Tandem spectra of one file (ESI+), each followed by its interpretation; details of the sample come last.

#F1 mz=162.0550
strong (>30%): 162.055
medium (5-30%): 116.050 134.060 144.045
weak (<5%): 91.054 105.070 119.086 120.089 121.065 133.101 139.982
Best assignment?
Ion C9H8NO2+, likely [M+H]+ of C9H7NO2; structure open. Estimated probability 0.98. Retention time: 71 s.
Assigned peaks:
- 162.055 = precursor
- 144.045 = C9H6NO+ (loss of H2O)
- 134.060 = C8H8NO+ (loss of CO)
- 116.050 = C8H6N+ (loss of CH2O2)
- 91.054 = C7H7+ (loss of C2HNO2)
Chance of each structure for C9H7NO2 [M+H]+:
- 3-hydroxy-1H-quinolin-2-one, O=c1[nH]c2ccccc2cc1O, p=0.12
- 2,8-Quinolinediol, O=c1ccc2cccc(O)c2[nH]1, p=0.07
- quinoline-2,6-diol, Oc1ccc2nc(O)ccc2c1, p=0.06
- 2,4-Quinolinediol, Oc1cc(O)c2ccccc2n1, p=0.05
- other, p=0.70

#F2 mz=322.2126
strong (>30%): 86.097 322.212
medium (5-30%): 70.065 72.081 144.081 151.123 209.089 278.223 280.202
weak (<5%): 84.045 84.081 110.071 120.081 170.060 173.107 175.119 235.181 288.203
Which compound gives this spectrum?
The ion is C17H28N3O3+. Likely class: Carboxylic acids and derivatives. Estimated probability 0.97. Retention time: 73 s.
Assigned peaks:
- 322.212 = precursor
- 280.202 = C15H26N3O2+ (loss of C2H2O)
- 278.223 = C16H28N3O+ (loss of CO2)
- 235.181 = C14H23N2O+ (loss of C3H5NO2)
- 173.107 = C11H13N2+
- 170.060 = C11H8NO+
- 151.123 = C9H15N2+
- 144.081 = C10H10N+
- 120.081 = C8H10N+
- 110.071 = C5H8N3+
- 86.097 = C5H12N+
- 84.081 = C5H10N+
- 84.045 = C4H6NO+
- 72.081 = C4H10N+
- 70.065 = C4H8N+

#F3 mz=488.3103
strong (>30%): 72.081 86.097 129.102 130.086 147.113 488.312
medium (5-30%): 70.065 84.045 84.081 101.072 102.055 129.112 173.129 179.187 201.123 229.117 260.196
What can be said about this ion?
The ion is C22H42N5O7+. Likely class: Polypeptides. Estimated probability 1.00. Retention time: 76 s.
Assigned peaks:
- 488.312 = precursor
- 260.196 = C12H26N3O3+
- 229.117 = C8H15N5O3+•
- 201.123 = C9H17N2O3+
- 173.129 = C8H17N2O2+
- 147.113 = C6H15N2O2+
- 130.086 = C6H12NO2+
- 102.055 = C4H8NO2+
- 101.072 = C4H9N2O+
- 86.097 = C5H12N+
- 84.081 = C5H10N+
- 84.045 = C4H6NO+
- 72.081 = C4H10N+
- 70.065 = C4H8N+

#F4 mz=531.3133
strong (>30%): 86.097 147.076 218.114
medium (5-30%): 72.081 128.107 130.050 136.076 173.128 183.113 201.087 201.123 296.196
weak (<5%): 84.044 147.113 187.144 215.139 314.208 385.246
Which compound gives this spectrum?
Ion C23H43N6O8+, likely [M+H]+ of C23H42N6O8; structure open. Estimated probability 0.94. Retention time: 79 s.
Assigned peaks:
- 385.246 = C18H33N4O5+
- 314.208 = C15H28N3O4+
- 296.196 = C15H26N3O3+
- 218.114 = C8H16N3O4+
- 215.139 = C10H19N2O3+
- 201.123 = C9H17N2O3+
- 201.087 = C8H13N2O4+
- 187.144 = C9H19N2O2+
- 183.113 = C9H15N2O2+
- 173.128 = C8H17N2O2+
- 147.113 = C6H15N2O2+
- 147.076 = C5H11N2O3+
- 136.076 = C8H10NO+
- 130.050 = C5H8NO3+
- 128.107 = C7H14NO+
- 86.097 = C5H12N+
- 84.044 = C4H6NO+
- 72.081 = C4H10N+

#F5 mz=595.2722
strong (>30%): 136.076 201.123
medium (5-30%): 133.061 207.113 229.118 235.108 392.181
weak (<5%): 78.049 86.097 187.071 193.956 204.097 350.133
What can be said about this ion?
Ion C26H39N6O10+, likely [M+H]+ of C26H38N6O10; structure open. Likely class: Polypeptides. Estimated probability 0.98. Retention time: 79 s.
Assigned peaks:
- 392.181 = C19H26N3O6+
- 235.108 = C12H15N2O3+
- 229.118 = C10H17N2O4+
- 207.113 = C11H15N2O2+
- 204.097 = C7H14N3O4+
- 201.123 = C9H17N2O3+
- 187.071 = C7H11N2O4+
- 136.076 = C8H10NO+
- 133.061 = C4H9N2O3+
Chance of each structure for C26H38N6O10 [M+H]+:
- CC(C)CC(NC(=O)C(N)CC(=O)O)C(=O)NC(Cc1ccc(O)cc1)C(=O)NC(C)C(=O)NC(CC(N)=O)C(=O)O (in silico), p=0.12
- other, p=0.88

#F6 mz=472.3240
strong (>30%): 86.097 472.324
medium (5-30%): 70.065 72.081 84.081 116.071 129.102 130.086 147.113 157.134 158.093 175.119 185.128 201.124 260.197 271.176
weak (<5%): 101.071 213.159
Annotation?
Ion C21H42N7O5+, likely [M+H]+ of C21H41N7O5; structure open. Likely class: Polypeptides. Estimated probability 0.92. Retention time: 79 s.
Assigned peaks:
- 472.324 = precursor
- 260.197 = C12H26N3O3+
- 213.159 = C11H21N2O2+
- 201.124 = C9H17N2O3+
- 185.128 = C9H17N2O2+
- 175.119 = C6H15N4O2+
- 158.093 = C6H12N3O2+
- 157.134 = C8H17N2O+
- 147.113 = C6H15N2O2+
- 130.086 = C6H12NO2+
- 116.071 = C5H10NO2+
- 101.071 = C4H9N2O+
- 86.097 = C5H12N+
- 84.081 = C5H10N+
- 72.081 = C4H10N+
- 70.065 = C4H8N+

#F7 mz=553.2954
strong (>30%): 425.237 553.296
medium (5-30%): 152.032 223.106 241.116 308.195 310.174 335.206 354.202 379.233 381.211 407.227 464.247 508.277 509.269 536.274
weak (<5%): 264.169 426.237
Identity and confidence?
Ion C23H42N6NaO8+, likely [M+Na]+ of C23H42N6O8; structure open. Estimated probability 0.99. Retention time: 80 s.
Assigned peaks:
- 553.296 = precursor
- 509.269 = C21H38N6NaO7+ (loss of C2H4O)
- 464.247 = C20H35N5NaO6+ (loss of C3H7NO2)
- 308.195 = C14H27N3NaO3+
- 264.169 = C12H23N3NaO2+
- 241.116 = C9H18N2NaO4+
- 223.106 = C9H16N2NaO3+
- 152.032 = C5H7NNaO3+

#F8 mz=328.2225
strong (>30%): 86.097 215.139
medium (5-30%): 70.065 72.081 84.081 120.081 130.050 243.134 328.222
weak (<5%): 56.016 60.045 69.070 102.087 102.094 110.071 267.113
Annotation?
The ion is C16H30N3O4+. Estimated probability 1.00. Retention time: 81 s.
Assigned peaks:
- 328.222 = precursor
- 243.134 = C11H19N2O4+ (loss of C5H11N)
- 215.139 = C10H19N2O3+
- 130.050 = C5H8NO3+
- 120.081 = C8H10N+
- 86.097 = C5H12N+
- 84.081 = C5H10N+
- 72.081 = C4H10N+
- 70.065 = C4H8N+

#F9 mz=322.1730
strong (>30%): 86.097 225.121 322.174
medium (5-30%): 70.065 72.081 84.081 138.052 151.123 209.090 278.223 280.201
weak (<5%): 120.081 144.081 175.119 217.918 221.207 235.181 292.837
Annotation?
Ion C14H25N3NaO4+, likely [M+Na]+ of C14H25N3O4; structure open. Estimated probability 0.92. Retention time: 82 s.
Assigned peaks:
- 322.174 = precursor
- 235.181 = C14H23N2O+ (loss of H2NNaO3)
- 225.121 = C9H18N2NaO3+ (loss of C5H7NO)
- 209.090 = C8H14N2NaO3+
- 151.123 = C9H15N2+
- 144.081 = C10H10N+
- 138.052 = C5H9NNaO2+
- 120.081 = C8H10N+
- 86.097 = C5H12N+
- 84.081 = C5H10N+
- 72.081 = C4H10N+
- 70.065 = C4H8N+
Chance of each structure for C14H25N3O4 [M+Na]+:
- Leu-Ala-Pro, CC(C)CC(N)C(=O)NC(C)C(=O)N1CCCC1C(=O)O, p=0.22
- Ile-Ala-Pro, CCC(C)C(N)C(=O)NC(C)C(=O)N1CCCC1C(=O)O, p=0.10
- other, p=0.68

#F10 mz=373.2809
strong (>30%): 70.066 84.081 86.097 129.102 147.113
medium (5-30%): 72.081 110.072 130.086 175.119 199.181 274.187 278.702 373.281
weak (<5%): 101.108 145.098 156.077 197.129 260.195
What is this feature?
Formula C18H36N4O4, ion [M+H]+. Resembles isoleucylisoleucyllysine (CCC(C)C(N)C(=O)NC(C(=O)NC(CCCCN)C(=O)O)C(C)CC) but not peak for peak; possibly an isomer. (Organic Polymers > Polypeptides). Retention time: 85 s.
Assigned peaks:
- 373.281 = precursor
- 199.181 = C11H23N2O+
- 156.077 = C6H10N3O2+
- 147.113 = C6H15N2O2+
- 130.086 = C6H12NO2+
- 110.072 = C5H8N3+
- 101.108 = C5H13N2+
- 86.097 = C5H12N+
- 84.081 = C5H10N+
- 72.081 = C4H10N+
- 70.066 = C4H8N+

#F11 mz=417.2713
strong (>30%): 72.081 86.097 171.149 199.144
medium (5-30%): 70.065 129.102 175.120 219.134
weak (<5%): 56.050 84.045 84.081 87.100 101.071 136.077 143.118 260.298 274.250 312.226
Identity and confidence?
Ion C19H37N4O6+, likely [M+H]+ of C19H36N4O6; structure open. Likely class: Polypeptides. Estimated probability 0.98. Retention time: 90 s.
Assigned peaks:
- 219.134 = C9H19N2O4+
- 199.144 = C10H19N2O2+
- 175.120 = C6H15N4O2+
- 171.149 = C9H19N2O+
- 86.097 = C5H12N+
- 84.081 = C5H10N+
- 72.081 = C4H10N+
- 70.065 = C4H8N+
Chance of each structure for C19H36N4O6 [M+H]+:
- CCC(C)C(NC(=O)C(NC(=O)C(N)C(C)C)C(C)C)C(=O)NC(CO)C(=O)O (in silico), p=0.08
- CC(C)CC(NC(=O)C(NC(=O)C(N)C(C)C)C(C)C)C(=O)NC(CO)C(=O)O (in silico), p=0.03
- other, p=0.89

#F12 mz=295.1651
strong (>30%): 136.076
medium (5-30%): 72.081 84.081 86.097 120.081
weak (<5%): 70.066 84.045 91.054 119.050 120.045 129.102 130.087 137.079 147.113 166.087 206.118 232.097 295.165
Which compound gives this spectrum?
H-Tyr-Ile-OH, CCC(C)C(NC(=O)C(N)Cc1ccc(O)cc1)C(=O)O or a close isomer (C15H22N2O4, [M+H]+). Likely class: Carboxylic acids and derivatives. Estimated probability 0.93. Retention time: 91 s.
Assigned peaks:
- 295.165 = precursor
- 206.118 = C12H16NO2+ (loss of C3H7NO2)
- 166.087 = C9H12NO2+
- 136.076 = C8H10NO+
- 120.081 = C8H10N+
- 86.097 = C5H12N+
- 84.081 = C5H10N+
- 72.081 = C4H10N+
Chance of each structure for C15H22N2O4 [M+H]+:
- H-Tyr-Ile-OH, CCC(C)C(NC(=O)C(N)Cc1ccc(O)cc1)C(=O)O, p=0.16
- H-Tyr-Leu-OH, CC(C)CC(NC(=O)C(N)Cc1ccc(O)cc1)C(=O)O, p=0.09
- other, p=0.75

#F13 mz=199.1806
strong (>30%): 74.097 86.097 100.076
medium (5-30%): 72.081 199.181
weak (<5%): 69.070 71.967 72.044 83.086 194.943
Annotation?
Ion C11H23N2O+, likely [M+H]+ of C11H22N2O; structure open. Likely class: Organic carbonic acids and derivatives. Estimated probability 0.91. Retention time: 108 s.
Assigned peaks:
- 199.181 = precursor
- 100.076 = C5H10NO+ (loss of C6H13N)
- 86.097 = C5H12N+
- 83.086 = C6H11+
- 74.097 = C4H12N+
- 72.081 = C4H10N+
- 69.070 = C5H9+
Chance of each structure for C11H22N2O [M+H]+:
- 3-cyclohexyl-1,1-diethylurea, CCN(CC)C(=O)NC1CCCCC1, p=0.20
- other, p=0.80

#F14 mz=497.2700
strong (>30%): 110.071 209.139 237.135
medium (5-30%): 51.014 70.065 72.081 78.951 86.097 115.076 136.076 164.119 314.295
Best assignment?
Ion C22H37N6O7+, likely [M+H]+ of C22H36N6O7; structure open. Likely class: Polypeptides. Estimated probability 0.92. Retention time: 108 s.
Assigned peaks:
- 237.135 = C11H17N4O2+
- 164.119 = C9H14N3+
- 136.076 = C8H10NO+
- 115.076 = C6H11O2+
- 110.071 = C5H8N3+
- 86.097 = C5H12N+
- 72.081 = C4H10N+
- 70.065 = C4H8N+
Chance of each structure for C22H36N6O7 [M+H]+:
- CCC(C)C(NC(=O)C(CCC(=O)O)NC(=O)C(NC(=O)C(N)Cc1cnc[nH]1)C(C)C)C(=O)O (in silico), p=0.09
- CC(C)CC(NC(=O)C(CCC(=O)O)NC(=O)C(NC(=O)C(N)Cc1cnc[nH]1)C(C)C)C(=O)O (in silico), p=0.06
- other, p=0.85

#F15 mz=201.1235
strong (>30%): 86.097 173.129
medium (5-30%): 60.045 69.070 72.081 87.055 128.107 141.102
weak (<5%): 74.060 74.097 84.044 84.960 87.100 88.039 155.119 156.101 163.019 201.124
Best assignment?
Ion C9H17N2O3+, likely [M+H]+ of C9H16N2O3; structure open. Likely class: Carboxylic acids and derivatives. Estimated probability 0.87. Retention time: 109 s.
Assigned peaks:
- 201.124 = precursor
- 173.129 = C8H17N2O2+ (loss of CO)
- 141.102 = C7H13N2O+ (loss of C2H4O2)
- 128.107 = C7H14NO+ (loss of C2H3NO2)
- 87.055 = C3H7N2O+
- 86.097 = C5H12N+
- 74.060 = C3H8NO+
- 72.081 = C4H10N+
- 69.070 = C5H9+
- 60.045 = C2H6NO+
Chance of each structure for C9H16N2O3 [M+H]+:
- Cyclo-(Ile-Ser), CCC(C)C1NC(=O)C(CO)NC1=O, p=0.29
- CC(C)CC1N=C(O)C(CO)N=C1O, p=0.19
- other, p=0.52

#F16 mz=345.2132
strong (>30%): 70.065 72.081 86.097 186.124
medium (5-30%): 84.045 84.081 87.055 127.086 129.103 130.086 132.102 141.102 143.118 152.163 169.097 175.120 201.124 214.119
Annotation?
Ion C15H29N4O5+, likely [M+H]+ of C15H28N4O5; structure open. Estimated probability 0.95. Retention time: 109 s.
Assigned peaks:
- 214.119 = C9H16N3O3+
- 201.124 = C9H17N2O3+
- 186.124 = C8H16N3O2+
- 175.120 = C6H15N4O2+
- 169.097 = C8H13N2O2+
- 143.118 = C7H15N2O+
- 141.102 = C7H13N2O+
- 132.102 = C6H14NO2+
- 130.086 = C6H12NO2+
- 127.086 = C6H11N2O+
- 87.055 = C3H7N2O+
- 86.097 = C5H12N+
- 84.081 = C5H10N+
- 84.045 = C4H6NO+
- 72.081 = C4H10N+
- 70.065 = C4H8N+
Chance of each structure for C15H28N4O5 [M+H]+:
- Asn-Val-Ile, CCC(C)C(NC(=O)C(NC(=O)C(N)CC(N)=O)C(C)C)C(=O)O, p=0.11
- Asn-Val-Leu, CC(C)CC(NC(=O)C(NC(=O)C(N)CC(N)=O)C(C)C)C(=O)O, p=0.05
- other, p=0.84

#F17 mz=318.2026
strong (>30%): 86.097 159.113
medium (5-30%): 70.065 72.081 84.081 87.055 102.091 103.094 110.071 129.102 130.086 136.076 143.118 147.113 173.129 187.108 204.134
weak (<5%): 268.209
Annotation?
Ion C14H28N3O5+, likely [M+H]+ of C14H27N3O5; structure open. Likely class: Carboxylic acids and derivatives. Estimated probability 0.93. Retention time: 111 s.
Assigned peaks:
- 204.134 = C8H18N3O3+
- 187.108 = C8H15N2O3+
- 173.129 = C8H17N2O2+
- 159.113 = C7H15N2O2+
- 147.113 = C6H15N2O2+
- 143.118 = C7H15N2O+
- 136.076 = C8H10NO+
- 130.086 = C6H12NO2+
- 110.071 = C5H8N3+
- 102.091 = C5H12NO+
- 87.055 = C3H7N2O+
- 86.097 = C5H12N+
- 84.081 = C5H10N+
- 72.081 = C4H10N+
- 70.065 = C4H8N+
Chance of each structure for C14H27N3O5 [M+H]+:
- Ser-Val-Leu, CC(C)CC(NC(=O)C(NC(=O)C(N)CO)C(C)C)C(=O)O, p=0.13
- Ser-Val-Ile, CCC(C)C(NC(=O)C(NC(=O)C(N)CO)C(C)C)C(=O)O, p=0.07
- other, p=0.80

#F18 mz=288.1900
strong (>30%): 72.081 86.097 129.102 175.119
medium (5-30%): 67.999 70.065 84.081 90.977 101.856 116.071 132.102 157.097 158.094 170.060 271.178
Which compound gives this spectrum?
Ion C13H26N3O4+, likely [M+H]+ of C13H25N3O4; structure open. Estimated probability 0.94. Retention time: 115 s.
Assigned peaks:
- 157.097 = C7H13N2O2+
- 132.102 = C6H14NO2+
- 116.071 = C5H10NO2+
- 86.097 = C5H12N+
- 84.081 = C5H10N+
- 72.081 = C4H10N+
- 70.065 = C4H8N+
Chance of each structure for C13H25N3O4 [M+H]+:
- Gly-Ile-Val, CCC(C)C(NC(=O)CN)C(=O)NC(C(=O)O)C(C)C, p=0.07
- Gly-Val-Ile, CCC(C)C(NC(=O)C(NC(=O)CN)C(C)C)C(=O)O, p=0.06
- other, p=0.87

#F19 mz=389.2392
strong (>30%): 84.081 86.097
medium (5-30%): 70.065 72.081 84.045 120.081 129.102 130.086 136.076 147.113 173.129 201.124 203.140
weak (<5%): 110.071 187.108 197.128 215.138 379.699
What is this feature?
Ion C17H33N4O6+, likely [M+H]+ of C17H32N4O6; structure open. Likely class: Polypeptides. Estimated probability 0.93. Retention time: 116 s.
Assigned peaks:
- 203.140 = C9H19N2O3+
- 201.124 = C9H17N2O3+
- 187.108 = C8H15N2O3+
- 173.129 = C8H17N2O2+
- 147.113 = C6H15N2O2+
- 136.076 = C8H10NO+
- 130.086 = C6H12NO2+
- 120.081 = C8H10N+
- 86.097 = C5H12N+
- 84.081 = C5H10N+
- 84.045 = C4H6NO+
- 72.081 = C4H10N+
- 70.065 = C4H8N+

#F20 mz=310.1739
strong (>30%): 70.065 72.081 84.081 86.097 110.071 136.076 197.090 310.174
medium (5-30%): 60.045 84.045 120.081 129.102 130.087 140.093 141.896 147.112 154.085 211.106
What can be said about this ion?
Ion C13H25N3NaO4+, likely [M+Na]+ of C13H25N3O4; structure open. Estimated probability 0.91. Retention time: 120 s.
Assigned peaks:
- 310.174 = precursor
- 211.106 = C8H16N2NaO3+ (loss of C5H9NO)
- 197.090 = C7H14N2NaO3+
- 154.085 = C6H13NNaO2+
- 147.112 = C6H15N2O2+
- 136.076 = C8H10NO+
- 130.087 = C6H12NO2+
- 120.081 = C8H10N+
- 110.071 = C5H8N3+
- 86.097 = C5H12N+
- 84.081 = C5H10N+
- 84.045 = C4H6NO+
- 72.081 = C4H10N+
- 70.065 = C4H8N+
- 60.045 = C2H6NO+

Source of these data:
Source: Mus musculus
MS platform: Q Exactive
Study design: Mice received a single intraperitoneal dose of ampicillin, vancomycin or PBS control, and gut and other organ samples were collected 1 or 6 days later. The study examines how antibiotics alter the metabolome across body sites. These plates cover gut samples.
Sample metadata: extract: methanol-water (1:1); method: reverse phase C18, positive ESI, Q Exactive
Project: ABX 3D Mouse Plates 1-16
Tags: 3DMouse
Repository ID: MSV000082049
